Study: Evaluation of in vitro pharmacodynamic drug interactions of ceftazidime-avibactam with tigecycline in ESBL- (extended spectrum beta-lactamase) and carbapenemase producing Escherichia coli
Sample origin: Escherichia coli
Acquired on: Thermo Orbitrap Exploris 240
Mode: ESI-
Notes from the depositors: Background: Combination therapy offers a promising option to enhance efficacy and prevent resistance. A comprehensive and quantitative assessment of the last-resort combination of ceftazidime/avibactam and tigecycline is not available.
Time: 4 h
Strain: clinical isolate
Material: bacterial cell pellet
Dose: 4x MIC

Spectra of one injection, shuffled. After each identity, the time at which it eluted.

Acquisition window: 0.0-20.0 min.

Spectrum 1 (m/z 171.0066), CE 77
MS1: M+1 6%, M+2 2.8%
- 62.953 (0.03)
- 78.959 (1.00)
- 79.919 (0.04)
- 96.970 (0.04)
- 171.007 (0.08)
Ion C3H8O6P-, likely [M-H]- of C3H9O6P; structure open. (p = 0.99). Elutes at 12.04 min.
Candidates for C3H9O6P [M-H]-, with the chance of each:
Glycerol 2-phosphate, O=P(O)(O)OC(CO)CO: 30%
1,1-dihydroxypropan-2-yl dihydrogen phosphate, CC(OP(=O)(O)O)C(O)O: 10%
Glycerol 3-phosphate, O=P(O)(O)OCC(O)CO: 10%
not listed: 50%
Peaks:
78.959 O3P- (C3H8O3 lost)
96.970 H2O4P- (C3H6O2 lost)
171.007 C3H8O6P- (precursor)

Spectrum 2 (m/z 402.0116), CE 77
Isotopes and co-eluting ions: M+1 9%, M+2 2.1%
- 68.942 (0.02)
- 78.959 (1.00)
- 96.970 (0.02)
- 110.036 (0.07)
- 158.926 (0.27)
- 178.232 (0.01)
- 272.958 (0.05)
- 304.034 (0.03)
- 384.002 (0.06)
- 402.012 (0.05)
Level 2: Cytidine 5'-diphosphate | C9H15N3O11P2 | [M-H]- | N=c1ccn(C2OC(COP(=O)(O)OP(=O)(O)O)C(O)C2O)c(O)n1. Elutes at 14.13 min.
Peaks:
78.959 O3P- metaphosphate
96.970 H2O4P- dihydrogen phosphate
110.036 C4H4N3O-
272.958 C5H7O9P2-
304.034 C9H11N3O7P- (H3PO4 lost)
402.012 C9H14N3O11P2- (precursor)

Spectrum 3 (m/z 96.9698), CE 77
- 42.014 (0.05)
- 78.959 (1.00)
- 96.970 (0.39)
The ion is H2O4P-. May be an in-source fragment. (p = 0.98). Elutes at 12.08 min.
Peaks:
78.959 O3P- (H2O lost)
96.970 H2O4P- (precursor)

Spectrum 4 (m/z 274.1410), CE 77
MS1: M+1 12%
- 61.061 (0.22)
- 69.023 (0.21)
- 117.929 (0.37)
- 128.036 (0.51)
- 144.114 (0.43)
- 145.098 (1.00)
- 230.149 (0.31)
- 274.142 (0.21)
The ion is C11H20N3O5-. Likely class: Carboxylic acids and derivatives. (p = 1.00). Elutes at 13.92 min.
Peaks:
128.036 C5H6NO3-
144.114 C6H14N3O-
145.098 C6H13N2O2-
274.142 C11H20N3O5- (precursor)

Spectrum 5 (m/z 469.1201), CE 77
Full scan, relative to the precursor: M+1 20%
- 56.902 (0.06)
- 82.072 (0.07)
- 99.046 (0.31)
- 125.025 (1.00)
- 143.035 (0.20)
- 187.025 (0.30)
Tentative composition C17H25O15-. Likely class: Organooxygen compounds. (p = 0.81). Elutes at 13.99 min.
Peaks:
99.046 C5H7O2-
125.025 C6H5O3-
143.035 C6H7O4-
187.025 C7H7O6-

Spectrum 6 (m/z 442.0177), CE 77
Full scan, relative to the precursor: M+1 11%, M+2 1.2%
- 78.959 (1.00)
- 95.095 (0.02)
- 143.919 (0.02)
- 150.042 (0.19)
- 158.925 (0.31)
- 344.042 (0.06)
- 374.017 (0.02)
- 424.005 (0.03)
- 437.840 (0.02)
C10H15N5O11P2, seen as [M-H]-. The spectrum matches Guanosine diphosphate, Nc1nc(=O)c2ncn(C3OC(COP(=O)(O)OP(=O)(O)O)C(O)C3O)c2[nH]1 (MSI level 2). Regioisomers cannot be ruled out by MS2. Class: Nucleosides, nucleotides, and analogues > Purine nucleotides. Elutes at 14.59 min.
Peaks:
78.959 O3P- metaphosphate
150.042 C5H4N5O-

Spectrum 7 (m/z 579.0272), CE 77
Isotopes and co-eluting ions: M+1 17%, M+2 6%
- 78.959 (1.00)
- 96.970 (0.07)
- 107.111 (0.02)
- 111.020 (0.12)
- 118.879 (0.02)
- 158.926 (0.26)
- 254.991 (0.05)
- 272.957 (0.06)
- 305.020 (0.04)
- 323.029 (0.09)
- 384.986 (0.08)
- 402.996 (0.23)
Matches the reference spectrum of Uridine 5'-diphosphoglucuronic acid. Formula C15H22N2O18P2, ion [M-H]-, structure C1(O)C(O)C(OP(=O)(O)OP(=O)(O)OCC2OC(n3ccc(O)nc3=O)C(O)C2O)OC(C(=O)O)C1O. Stereochemistry is not determined. Belongs to Nucleosides, nucleotides, and analogues / Pyrimidine nucleotides. Elutes at 14.83 min.
Peaks:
78.959 O3P-
96.970 H2O4P-
111.020 C4H3N2O2-
254.991 C6H8O9P-
305.020 C7H15O9P2-
323.029 C9H12N2O9P-
402.996 C9H13N2O12P2-

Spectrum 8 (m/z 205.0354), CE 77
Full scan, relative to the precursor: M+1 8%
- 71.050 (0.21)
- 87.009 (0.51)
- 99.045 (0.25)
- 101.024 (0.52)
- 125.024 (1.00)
[M-H]-, C7H10O7, CC(C(=O)O)C(O)(CC(=O)O)C(=O)O, 2-methylcitrate [level 2] Isomers are not excluded. Elutes at 13.96 min.
Peaks:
71.050 C4H7O-
87.009 C3H3O3-
99.045 C5H7O2-
101.024 C4H5O3-
125.024 C6H5O3- (CH4O4 lost)

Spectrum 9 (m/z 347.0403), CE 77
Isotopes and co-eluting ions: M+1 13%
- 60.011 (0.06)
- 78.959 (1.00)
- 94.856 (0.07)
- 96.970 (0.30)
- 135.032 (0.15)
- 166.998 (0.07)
Inosine-5'-monophosphate, O=c1nc[nH]c2c1ncn2C1OC(COP(=O)(O)O)C(O)C1O; C10H13N4O8P, [M-H]-. No standard was run. Likely class: Purine nucleotides. (p = 0.90). Elutes at 12.09 min.
Candidates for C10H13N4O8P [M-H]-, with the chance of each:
Inosine-5'-monophosphate, O=c1nc[nH]c2c1ncn2C1OC(COP(=O)(O)O)C(O)C1O: 90%
not listed: 10%
Peaks:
78.959 O3P- metaphosphate
96.970 H2O4P- dihydrogen phosphate
135.032 C5H3N4O-

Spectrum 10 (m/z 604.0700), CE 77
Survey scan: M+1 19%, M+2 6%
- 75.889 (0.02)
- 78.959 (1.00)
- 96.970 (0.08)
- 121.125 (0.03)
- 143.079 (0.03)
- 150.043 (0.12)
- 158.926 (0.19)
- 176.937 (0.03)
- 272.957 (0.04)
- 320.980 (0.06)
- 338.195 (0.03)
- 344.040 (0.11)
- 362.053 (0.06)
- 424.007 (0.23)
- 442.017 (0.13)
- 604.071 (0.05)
C16H25N5O16P2, seen as [M-H]-. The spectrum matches Guanosine diphosphate mannose, N=c1nc(O)c2ncn(C3OC(COP(=O)(O)OP(=O)(O)OC4OC(CO)C(O)C(O)C4O)C(O)C3O)c2[nH]1 (MSI level 2). Regioisomers cannot be ruled out by MS2. Elutes at 14.23 min.
Peaks:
78.959 O3P-
96.970 H2O4P-
150.043 C5H4N5O-
272.957 C5H7O9P2-
362.053 C8H18N3O9P2-
424.007 C10H12N5O10P2-
604.071 C16H24N5O16P2- (precursor)

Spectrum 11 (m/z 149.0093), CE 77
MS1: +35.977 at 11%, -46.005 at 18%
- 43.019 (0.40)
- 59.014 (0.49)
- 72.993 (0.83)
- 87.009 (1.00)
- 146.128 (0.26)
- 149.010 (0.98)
The ion is C4H5O6-. Likely class: Organooxygen compounds. (p = 1.00). Elutes at 13.46 min.
Peaks:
43.019 C2H3O-
59.014 C2H3O2- (C2H2O4 lost)
72.993 C2HO3- (C2H4O3 lost)
87.009 C3H3O3- (CH2O3 lost)
149.010 C4H5O6- (precursor)

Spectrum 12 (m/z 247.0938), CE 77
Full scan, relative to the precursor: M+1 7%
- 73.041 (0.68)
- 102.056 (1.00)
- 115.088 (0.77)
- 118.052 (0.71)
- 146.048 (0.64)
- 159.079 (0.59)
Ion C9H15N2O6-, likely [M-H]- of C9H16N2O6; structure open. Likely class: Carboxylic acids and derivatives. (p = 0.99). Elutes at 12.26 min.
Candidates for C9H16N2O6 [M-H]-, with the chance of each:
Thr-Glu, CC(O)C(N)C(=O)NC(CCC(=O)O)C(=O)O: 41%
not listed: 59%
Peaks:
73.041 C2H5N2O-
102.056 C4H8NO2-
115.088 C5H11N2O-
118.052 C4H8NO3-
146.048 C8H6N2O-•
159.079 C6H11N2O3- (C3H4O3 lost)

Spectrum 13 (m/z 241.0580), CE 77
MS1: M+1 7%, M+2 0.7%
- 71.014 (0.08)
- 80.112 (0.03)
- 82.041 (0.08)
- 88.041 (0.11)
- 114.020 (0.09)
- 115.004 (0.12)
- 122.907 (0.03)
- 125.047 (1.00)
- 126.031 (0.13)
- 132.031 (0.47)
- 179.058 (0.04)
Ion C8H9N4O5-, likely [M-H]- of C8H10N4O5; structure open. (p = 0.99). Elutes at 13.49 min.
Candidates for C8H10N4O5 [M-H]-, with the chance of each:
2-[[2-(1,2,4-triazol-1-yl)acetyl]amino]butanedioic acid, O=C(O)CC(NC(=O)Cn1cncn1)C(=O)O: 38%
2-[[2-(triazol-1-yl)acetyl]amino]butanedioic acid, O=C(O)CC(NC(=O)Cn1ccnn1)C(=O)O: 4%
not listed: 58%
Peaks:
71.014 C3H3O2-
82.041 C3H4N3-
88.041 C3H6NO2-
114.020 C4H4NO3-
115.004 C4H3O4-
125.047 C4H5N4O-
126.031 C4H4N3O2-
132.031 C4H6NO4-

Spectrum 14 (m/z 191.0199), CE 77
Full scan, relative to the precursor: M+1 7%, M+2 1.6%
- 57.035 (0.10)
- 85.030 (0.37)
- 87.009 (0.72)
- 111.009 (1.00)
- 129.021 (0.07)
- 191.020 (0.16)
[M-H]-, C6H8O7, O=C(O)CC(O)(CC(=O)O)C(=O)O, Citric acid [level 2] Regioisomers cannot be ruled out by MS2. Elutes at 14.01 min.
Peaks:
57.035 C3H5O-
85.030 C4H5O2-
87.009 C3H3O3-
111.009 C5H3O3- (CH4O4 lost)
191.020 C6H7O7- (precursor)

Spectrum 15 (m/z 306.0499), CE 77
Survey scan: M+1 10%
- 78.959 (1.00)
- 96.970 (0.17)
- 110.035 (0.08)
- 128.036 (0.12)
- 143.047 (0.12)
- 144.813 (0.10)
2'-deoxycytidine 5'-monophosphate, Nc1ccn(C2CC(O)C(COP(=O)(O)O)O2)c(=O)n1; C9H14N3O7P, [M-H]-. No standard was run. Likely class: Pyrimidine nucleotides. (p = 0.91). Elutes at 12.20 min.
Candidates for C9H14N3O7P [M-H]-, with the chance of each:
2'-deoxycytidine 5'-monophosphate, Nc1ccn(C2CC(O)C(COP(=O)(O)O)O2)c(=O)n1: 91%
not listed: 9%
Peaks:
78.959 O3P- metaphosphate
96.970 H2O4P- dihydrogen phosphate
110.035 C4H4N3O-
128.036 C5H6NO3-
143.047 C5H7N2O3-

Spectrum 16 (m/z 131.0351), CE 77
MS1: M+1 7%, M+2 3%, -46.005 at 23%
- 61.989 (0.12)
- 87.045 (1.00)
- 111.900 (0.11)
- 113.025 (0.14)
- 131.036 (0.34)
The ion is C5H7O4-. Likely class: Fatty Acyls. (p = 1.00). Elutes at 12.17 min.
Peaks:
87.045 C4H7O2- (CO2 lost)
113.025 C5H5O3- (H2O lost)
131.036 C5H7O4- (precursor)

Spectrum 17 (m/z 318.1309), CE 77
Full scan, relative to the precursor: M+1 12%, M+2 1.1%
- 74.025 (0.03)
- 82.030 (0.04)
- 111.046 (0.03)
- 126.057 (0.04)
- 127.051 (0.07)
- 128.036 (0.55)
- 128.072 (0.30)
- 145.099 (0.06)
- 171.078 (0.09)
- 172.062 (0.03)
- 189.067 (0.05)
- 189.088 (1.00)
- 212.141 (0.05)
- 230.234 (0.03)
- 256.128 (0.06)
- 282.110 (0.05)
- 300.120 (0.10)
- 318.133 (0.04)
The ion is C12H20N3O7-. Likely class: Carboxylic acids and derivatives. (p = 1.00). Elutes at 13.90 min.
Peaks:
82.030 C4H4NO-
127.051 C5H7N2O2-
128.036 C5H6NO3-
128.072 C6H10NO2-
145.099 C6H13N2O2-
171.078 C7H11N2O3-
189.067 C10H9N2O2-
189.088 C7H13N2O4-
212.141 C10H18N3O2-
282.110 C12H16N3O5- (2 H2O lost)
300.120 C12H18N3O6- (H2O lost)
318.133 C12H20N3O7- (precursor)

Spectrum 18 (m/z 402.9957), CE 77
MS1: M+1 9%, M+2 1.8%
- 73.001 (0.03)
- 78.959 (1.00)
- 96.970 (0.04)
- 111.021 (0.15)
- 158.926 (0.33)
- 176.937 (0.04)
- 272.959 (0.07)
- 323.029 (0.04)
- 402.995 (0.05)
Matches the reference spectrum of Uridine 5'-diphosphate. Formula C9H14N2O12P2, ion [M-H]-, structure O=c1ccn(C2OC(COP(=O)(O)OP(=O)(O)O)C(O)C2O)c(=O)[nH]1. Elutes at 13.25 min.
Peaks:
78.959 O3P- metaphosphate
96.970 H2O4P- dihydrogen phosphate
111.021 C4H3N2O2-
402.995 C9H13N2O12P2- (precursor)

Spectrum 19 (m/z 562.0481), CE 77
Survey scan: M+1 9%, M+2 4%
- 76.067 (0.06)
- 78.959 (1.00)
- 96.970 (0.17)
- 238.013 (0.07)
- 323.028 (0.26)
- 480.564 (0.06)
Ion C15H22N3O16P2-, likely [M-H]- of C15H23N3O16P2; structure open. Likely class: Pyrimidine nucleotides. (p = 0.98). Elutes at 12.38 min.
Candidates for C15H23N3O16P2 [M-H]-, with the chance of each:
UDP-4-deoxy-4-formamido-arabinopyranose, O=CNC1COC(OP(=O)(O)OP(=O)(O)OCC2OC(n3ccc(=O)[nH]c3=O)C(O)C2O)C(O)C1O: 15%
not listed: 85%
Peaks:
78.959 O3P-
96.970 H2O4P-
238.013 C6H9NO7P-
323.028 C9H12N2O9P-

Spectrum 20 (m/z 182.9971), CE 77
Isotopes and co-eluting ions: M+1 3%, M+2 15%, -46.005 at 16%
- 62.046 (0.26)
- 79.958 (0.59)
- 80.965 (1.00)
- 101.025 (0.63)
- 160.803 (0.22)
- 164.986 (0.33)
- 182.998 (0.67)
The ion is C4H7O6S-. (p = 1.00). Elutes at 12.49 min.
Peaks:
80.965 HO3S-
101.025 C4H5O3- (H2O3S lost)
164.986 C4H5O5S- (H2O lost)
182.998 C4H7O6S- (precursor)

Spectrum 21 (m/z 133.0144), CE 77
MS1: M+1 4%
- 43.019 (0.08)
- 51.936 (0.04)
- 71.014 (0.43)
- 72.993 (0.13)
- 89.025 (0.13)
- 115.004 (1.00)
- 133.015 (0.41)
Putatively Malic acid (C4H6O5, [M-H]-): O=C(O)CC(O)C(=O)O. Class: Hydroxy acids and derivatives. Elutes at 12.71 min.
Peaks:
43.019 C2H3O- (C2H2O4 lost)
71.014 C3H3O2- (CH2O3 lost)
72.993 C2HO3- (C2H4O2 lost)
89.025 C3H5O3- (CO2 lost)
115.004 C4H3O4- (H2O lost)
133.015 C4H5O5- (precursor)

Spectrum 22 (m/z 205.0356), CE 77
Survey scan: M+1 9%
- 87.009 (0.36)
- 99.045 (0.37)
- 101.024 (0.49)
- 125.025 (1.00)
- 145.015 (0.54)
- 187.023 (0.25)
The ion is C7H9O7-. Likely class: Carboxylic acids and derivatives. (p = 1.00). Elutes at 12.62 min.
Peaks:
87.009 C3H3O3-
99.045 C5H7O2-
101.024 C4H5O3-
125.025 C6H5O3- (CH4O4 lost)
145.015 C5H5O5- (C2H4O2 lost)

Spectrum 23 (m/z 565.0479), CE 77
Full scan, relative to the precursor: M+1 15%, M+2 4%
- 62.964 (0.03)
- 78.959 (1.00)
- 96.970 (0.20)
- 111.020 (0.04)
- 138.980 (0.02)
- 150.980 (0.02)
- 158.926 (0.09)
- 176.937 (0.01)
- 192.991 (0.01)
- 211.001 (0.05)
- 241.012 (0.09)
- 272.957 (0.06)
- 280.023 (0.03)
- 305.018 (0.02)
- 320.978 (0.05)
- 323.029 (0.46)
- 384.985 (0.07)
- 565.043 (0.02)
Level 2: Uridine diphosphate glucose | C15H24N2O17P2 | [M-H]- | O=c1ccn(C2OC(COP(=O)(O)OP(=O)(O)OC3OC(CO)C(O)C(O)C3O)C(O)C2O)c(=O)[nH]1 Isomers are not excluded. Elutes at 12.72 min.
Peaks:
78.959 O3P-
96.970 H2O4P-
111.020 C4H3N2O2-
138.980 C2H4O5P-
150.980 C3H4O5P-
192.991 C5H6O6P-
211.001 C5H8O7P-
241.012 C6H10O8P-
272.957 C5H7O9P2-
280.023 C8H11NO8P-
305.018 C9H10N2O8P-
320.978 C6H11O11P2-
323.029 C9H12N2O9P-
384.985 C9H11N2O11P2-
565.043 C15H23N2O17P2- (precursor)

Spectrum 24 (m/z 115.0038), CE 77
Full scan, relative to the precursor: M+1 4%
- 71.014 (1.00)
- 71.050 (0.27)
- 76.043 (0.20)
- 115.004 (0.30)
Ion C4H3O4-, likely [M-H]- of C4H4O4; structure open. (p = 0.93). Elutes at 13.02 min.
Candidates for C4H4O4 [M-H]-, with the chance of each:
Fumaric acid, O=C(O)C=CC(=O)O: 41%
2-methyl-3-oxooxirane-2-carboxylic acid, CC1(C(=O)O)OC1=O: 5%
3-hydroxy-4-oxobut-2-enoic acid, O=CC(O)=CC(=O)O: 5%
not listed: 49%
Peaks:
71.014 C3H3O2- (CO2 lost)
115.004 C4H3O4- (precursor)
